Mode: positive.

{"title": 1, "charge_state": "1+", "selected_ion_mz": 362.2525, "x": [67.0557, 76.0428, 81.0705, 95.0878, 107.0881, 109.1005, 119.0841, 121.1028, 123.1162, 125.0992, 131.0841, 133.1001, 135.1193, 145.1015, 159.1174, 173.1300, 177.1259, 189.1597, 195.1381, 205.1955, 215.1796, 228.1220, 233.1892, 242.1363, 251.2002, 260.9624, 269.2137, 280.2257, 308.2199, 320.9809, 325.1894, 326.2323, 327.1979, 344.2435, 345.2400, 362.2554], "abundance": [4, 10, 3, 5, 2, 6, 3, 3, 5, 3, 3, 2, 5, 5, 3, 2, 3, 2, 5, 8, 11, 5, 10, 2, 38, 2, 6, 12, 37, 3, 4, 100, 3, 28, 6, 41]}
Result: C18H36NO6+; most likely C18H35NO6 as [M+H]+. No structure assigned. (p = 0.97). Observed at 9.7 min.
Ranked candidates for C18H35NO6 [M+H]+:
- O=C(O)CNC(=O)CCCCCCCC(O)C(O)CCCCCCO (in silico) 0.19
- none of these 0.81
Fragment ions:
- 362.2554 precursor
- 344.2435 C18H34NO5+ loss of H2O
- 326.2323 C18H32NO4+ loss of 2 H2O
- 280.2257 C17H30NO2+ loss of CH6O4
- 251.2002 C16H27O2+
- 233.1892 C16H25O+
- 215.1796 C16H23+
- 205.1955 C15H25+
- 195.1381 C12H19O2+
- 145.1015 C11H13+
- 123.1162 C9H15+
- 109.1005 C8H13+

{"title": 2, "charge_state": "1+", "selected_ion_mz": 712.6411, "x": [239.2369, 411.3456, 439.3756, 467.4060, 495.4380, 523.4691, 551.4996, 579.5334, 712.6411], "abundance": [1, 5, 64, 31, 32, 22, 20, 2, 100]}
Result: triacylglycerol; TG 40:0; C43H82O6; [M+NH4]+. Observed at 9.5 min.
Fragment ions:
- 712.6411 precursor
- 551.4996 C35H67O4+
- 523.4691 C33H63O4+
- 495.4380 C31H59O4+
- 439.3756 C27H51O4+
- 411.3456 C25H47O4+

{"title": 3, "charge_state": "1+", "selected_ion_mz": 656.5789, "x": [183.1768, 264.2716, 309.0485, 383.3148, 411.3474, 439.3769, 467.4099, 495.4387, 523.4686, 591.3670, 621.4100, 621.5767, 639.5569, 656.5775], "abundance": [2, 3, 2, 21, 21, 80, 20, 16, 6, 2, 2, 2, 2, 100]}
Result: [M+NH4]+ of TG 36:0, C39H74O6 (rule-based lipid annotation). Observed at 8.8 min.
Fragment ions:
- 656.5775 precursor
- 523.4686 C33H63O4+
- 495.4387 C31H59O4+
- 467.4099 C29H55O4+
- 439.3769 C27H51O4+
- 411.3474 C25H47O4+
- 383.3148 C23H43O4+

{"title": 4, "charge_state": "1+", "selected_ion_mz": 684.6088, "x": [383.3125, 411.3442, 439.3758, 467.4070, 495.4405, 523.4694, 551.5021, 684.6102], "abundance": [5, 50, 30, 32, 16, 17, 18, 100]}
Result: Lipid: TG 38:0 (C41H78O6, [M+NH4]+). Sum composition; the individual chains are not resolved. Observed at 9.2 min.
Fragment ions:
- 684.6102 precursor
- 551.5021 C35H67O4+
- 523.4694 C33H63O4+
- 495.4405 C31H59O4+
- 467.4070 C29H55O4+
- 439.3758 C27H51O4+
- 411.3442 C25H47O4+

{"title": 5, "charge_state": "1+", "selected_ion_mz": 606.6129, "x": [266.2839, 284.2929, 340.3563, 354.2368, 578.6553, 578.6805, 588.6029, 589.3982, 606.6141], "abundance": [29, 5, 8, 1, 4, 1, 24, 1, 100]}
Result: Ion formula C40H80NO2+; adduct and structure open. (p = 1.00). Observed at 8.7 min.
Ranked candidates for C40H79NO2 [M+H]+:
- N-[(E,2S,3R)-3-hydroxyoctadec-4-en-2-yl]docosanamide, CCCCCCCCCCCCCC=CC(O)C(C)NC(=O)CCCCCCCCCCCCCCCCCCCCC 0.43
- CCCCCCCCCCCCCC=CC(O)CCNC(=O)CCCCCCCCCCCCCCCCCCCCC (in silico) 0.03
- CCCCCCCCCCCCCC=CCC(CO)NC(=O)CCCCCCCCCCCCCCCCCCCCC (in silico) 0.03
- none of these 0.51
Fragment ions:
- 606.6141 precursor
- 340.3563 C22H46NO+
- 284.2929 C18H38NO+
- 266.2839 C18H36N+

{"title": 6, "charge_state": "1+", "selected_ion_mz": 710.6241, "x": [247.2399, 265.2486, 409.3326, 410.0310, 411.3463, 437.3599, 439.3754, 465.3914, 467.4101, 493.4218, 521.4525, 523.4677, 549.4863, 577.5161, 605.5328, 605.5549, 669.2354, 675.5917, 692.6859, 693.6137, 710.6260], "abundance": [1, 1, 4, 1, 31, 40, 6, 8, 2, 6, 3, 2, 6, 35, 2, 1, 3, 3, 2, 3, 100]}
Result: triacylglycerol; TG 40:1; C43H80O6; [M+NH4]+. Observed at 9.3 min.
Fragment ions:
- 710.6260 precursor
- 675.5917 C43H79O5+ loss of H2O + NH3
- 577.5161 C37H69O4+
- 549.4863 C35H65O4+
- 493.4218 C31H57O4+
- 467.4101 C29H55O4+
- 465.3914 C29H53O4+
- 439.3754 C27H51O4+
- 437.3599 C27H49O4+
- 411.3463 C25H47O4+
- 409.3326 C25H45O4+

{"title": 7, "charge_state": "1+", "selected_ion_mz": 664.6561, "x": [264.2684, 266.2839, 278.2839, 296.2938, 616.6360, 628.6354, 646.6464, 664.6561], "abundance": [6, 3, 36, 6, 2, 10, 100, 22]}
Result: C43H86NO3+; most likely C43H85NO3 as [M+H]+. No structure assigned. Likely class: Sphingolipids. (p = 0.99). Observed at 9.1 min.
Fragment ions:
- 664.6561 precursor
- 646.6464 C43H84NO2+ loss of H2O
- 628.6354 C43H82NO+ loss of 2 H2O
- 296.2938 C19H38NO+
- 278.2839 C19H36N+
- 264.2684 C18H34N+

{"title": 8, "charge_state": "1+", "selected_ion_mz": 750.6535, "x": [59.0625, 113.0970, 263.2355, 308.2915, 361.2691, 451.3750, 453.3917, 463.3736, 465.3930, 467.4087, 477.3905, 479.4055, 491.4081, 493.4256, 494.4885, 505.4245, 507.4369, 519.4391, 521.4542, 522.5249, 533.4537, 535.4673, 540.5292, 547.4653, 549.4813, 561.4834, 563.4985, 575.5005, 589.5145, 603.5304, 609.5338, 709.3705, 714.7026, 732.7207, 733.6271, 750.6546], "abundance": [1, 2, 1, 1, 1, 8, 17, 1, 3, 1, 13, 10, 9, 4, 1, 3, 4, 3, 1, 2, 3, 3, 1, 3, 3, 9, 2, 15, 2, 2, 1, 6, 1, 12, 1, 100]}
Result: triacylglycerol; TG 43:2; C46H84O6; [M+NH4]+. Observed at 9.5 min.
Fragment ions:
- 750.6546 precursor
- 603.5304 C39H71O4+
- 575.5005 C37H67O4+
- 533.4537 C34H61O4+
- 522.5249 C34H68NO2+
- 521.4542 C33H61O4+
- 519.4391 C33H59O4+
- 505.4245 C32H57O4+
- 493.4256 C31H57O4+
- 491.4081 C31H55O4+
- 477.3905 C30H53O4+
- 467.4087 C29H55O4+
- 465.3930 C29H53O4+
- 453.3917 C28H53O4+
- 451.3750 C28H51O4+
- 263.2355 C18H31O+
- 113.0970 C7H13O+

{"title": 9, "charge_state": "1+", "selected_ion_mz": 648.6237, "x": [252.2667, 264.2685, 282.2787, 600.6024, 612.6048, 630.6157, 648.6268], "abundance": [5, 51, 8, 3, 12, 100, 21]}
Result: Lipid: Cer 18:1;O2/24:1 (C42H81NO3, [M+H]+). Double-bond positions are not determined. Observed at 8.5 min.
Fragment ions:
- 648.6268 precursor
- 630.6157 C42H80NO2+ loss of H2O
- 612.6048 C42H78NO+ loss of 2 H2O
- 282.2787 C18H36NO+
- 264.2685 C18H34N+

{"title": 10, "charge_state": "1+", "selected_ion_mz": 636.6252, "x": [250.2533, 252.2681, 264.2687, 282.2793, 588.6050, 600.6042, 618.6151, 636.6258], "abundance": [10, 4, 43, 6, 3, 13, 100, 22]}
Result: Cer 18:1;O2/23:0, C41H81NO3, [M+H]+; ceramide by its class-specific fragments. Observed at 8.8 min.
Fragment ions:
- 636.6258 precursor
- 618.6151 C41H80NO2+ loss of H2O
- 600.6042 C41H78NO+ loss of 2 H2O
- 282.2793 C18H36NO+
- 264.2687 C18H34N+
- 250.2533 C17H32N+

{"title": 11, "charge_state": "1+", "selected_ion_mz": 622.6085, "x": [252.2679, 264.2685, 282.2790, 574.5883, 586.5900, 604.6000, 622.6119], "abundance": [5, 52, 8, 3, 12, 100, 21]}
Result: Fragments are those of a ceramide. Mass fits Cer 18:1;O2/22:0, C40H79NO3, as [M+H]+. Observed at 8.5 min.
Fragment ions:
- 622.6119 precursor
- 604.6000 C40H78NO2+ loss of H2O
- 586.5900 C40H76NO+ loss of 2 H2O
- 282.2790 C18H36NO+
- 264.2685 C18H34N+
- 252.2679 C17H34N+

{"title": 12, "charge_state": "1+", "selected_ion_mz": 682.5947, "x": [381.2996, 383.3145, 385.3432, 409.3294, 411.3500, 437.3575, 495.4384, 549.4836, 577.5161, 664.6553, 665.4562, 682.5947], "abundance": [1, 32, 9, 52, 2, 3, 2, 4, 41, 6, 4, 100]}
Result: Lipid: TG 38:1 (C41H76O6, [M+NH4]+). Observed at 8.9 min.
Fragment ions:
- 682.5947 precursor
- 577.5161 C37H69O4+
- 411.3500 C25H47O4+
- 409.3294 C25H45O4+
- 383.3145 C23H43O4+

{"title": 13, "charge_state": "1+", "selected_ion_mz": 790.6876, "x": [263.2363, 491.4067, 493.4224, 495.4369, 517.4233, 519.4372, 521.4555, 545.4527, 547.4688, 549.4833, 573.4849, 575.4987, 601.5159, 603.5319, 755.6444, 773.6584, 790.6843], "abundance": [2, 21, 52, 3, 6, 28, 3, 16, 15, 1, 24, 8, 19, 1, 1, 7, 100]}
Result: triacylglycerol; TG 46:3; C49H88O6; [M+NH4]+. Observed at 9.7 min.
Fragment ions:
- 790.6843 precursor
- 601.5159 C39H69O4+
- 573.4849 C37H65O4+
- 547.4688 C35H63O4+
- 545.4527 C35H61O4+
- 521.4555 C33H61O4+
- 519.4372 C33H59O4+
- 517.4233 C33H57O4+
- 493.4224 C31H57O4+
- 491.4067 C31H55O4+

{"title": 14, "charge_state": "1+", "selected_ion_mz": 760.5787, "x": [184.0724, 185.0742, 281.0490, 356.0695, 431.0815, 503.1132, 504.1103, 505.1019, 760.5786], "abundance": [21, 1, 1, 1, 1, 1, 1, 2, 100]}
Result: Lipid: PC 34:1 (C42H82NO8P, [M+H]+). Observed at 8.8 min.
Fragment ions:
- 760.5786 precursor
- 184.0724 C5H15NO4P+

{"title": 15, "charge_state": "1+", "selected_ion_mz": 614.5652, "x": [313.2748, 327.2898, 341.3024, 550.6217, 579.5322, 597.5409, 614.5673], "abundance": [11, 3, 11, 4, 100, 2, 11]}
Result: Ion formula probably C37H76NO5+. Observed at 8.5 min.
Fragment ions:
- 614.5673 precursor
- 579.5322 C37H71O4+ loss of H2O + NH3
- 313.2748 C19H37O3+

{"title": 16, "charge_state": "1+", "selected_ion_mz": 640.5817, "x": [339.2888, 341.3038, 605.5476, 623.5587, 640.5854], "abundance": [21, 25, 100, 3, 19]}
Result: C39H78NO5+; most likely C39H74O5 as [M+NH4]+. No structure assigned. (p = 1.00). Observed at 8.5 min.
Fragment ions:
- 640.5854 precursor
- 605.5476 C39H73O4+ loss of H2O + NH3
- 341.3038 C21H41O3+
- 339.2888 C21H39O3+

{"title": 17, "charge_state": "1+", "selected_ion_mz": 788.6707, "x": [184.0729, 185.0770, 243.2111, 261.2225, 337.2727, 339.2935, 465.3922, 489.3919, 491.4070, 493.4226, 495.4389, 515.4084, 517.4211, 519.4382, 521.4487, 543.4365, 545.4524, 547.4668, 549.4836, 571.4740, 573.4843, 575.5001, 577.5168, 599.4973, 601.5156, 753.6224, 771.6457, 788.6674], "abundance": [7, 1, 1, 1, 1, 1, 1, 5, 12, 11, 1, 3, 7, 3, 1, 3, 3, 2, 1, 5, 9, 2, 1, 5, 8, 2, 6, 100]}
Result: Level 3: TG 46:4 | C49H86O6 | [M+NH4]+. Sum composition; the individual chains are not resolved. Observed at 9.5 min.
Fragment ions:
- 788.6674 precursor
- 771.6457 C49H87O6+ loss of NH3
- 601.5156 C39H69O4+
- 577.5168 C37H69O4+
- 575.5001 C37H67O4+
- 573.4843 C37H65O4+
- 571.4740 C37H63O4+
- 545.4524 C35H61O4+
- 519.4382 C33H59O4+
- 515.4084 C33H55O4+
- 495.4389 C31H59O4+
- 493.4226 C31H57O4+
- 491.4070 C31H55O4+
- 489.3919 C31H53O4+
- 465.3922 C29H53O4+
- 337.2727 C21H37O3+
- 261.2225 C18H29O+
- 243.2111 C18H27+

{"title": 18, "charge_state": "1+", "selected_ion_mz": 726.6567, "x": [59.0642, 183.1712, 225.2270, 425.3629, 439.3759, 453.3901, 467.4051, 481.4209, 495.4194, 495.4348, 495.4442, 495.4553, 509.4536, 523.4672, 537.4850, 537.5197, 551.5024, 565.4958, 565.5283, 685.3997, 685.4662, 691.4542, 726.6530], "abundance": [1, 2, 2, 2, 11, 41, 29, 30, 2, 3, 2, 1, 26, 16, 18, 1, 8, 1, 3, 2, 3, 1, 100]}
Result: Lipid: TG 41:0 (C44H84O6, [M+NH4]+). Observed at 9.7 min.
Fragment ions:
- 726.6530 precursor
- 551.5024 C35H67O4+
- 537.4850 C34H65O4+
- 509.4536 C32H61O4+
- 495.4442 C31H59O4+
- 439.3759 C27H51O4+
- 425.3629 C26H49O4+

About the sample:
Run type: pooled QC
Method: positive mode
Dataset: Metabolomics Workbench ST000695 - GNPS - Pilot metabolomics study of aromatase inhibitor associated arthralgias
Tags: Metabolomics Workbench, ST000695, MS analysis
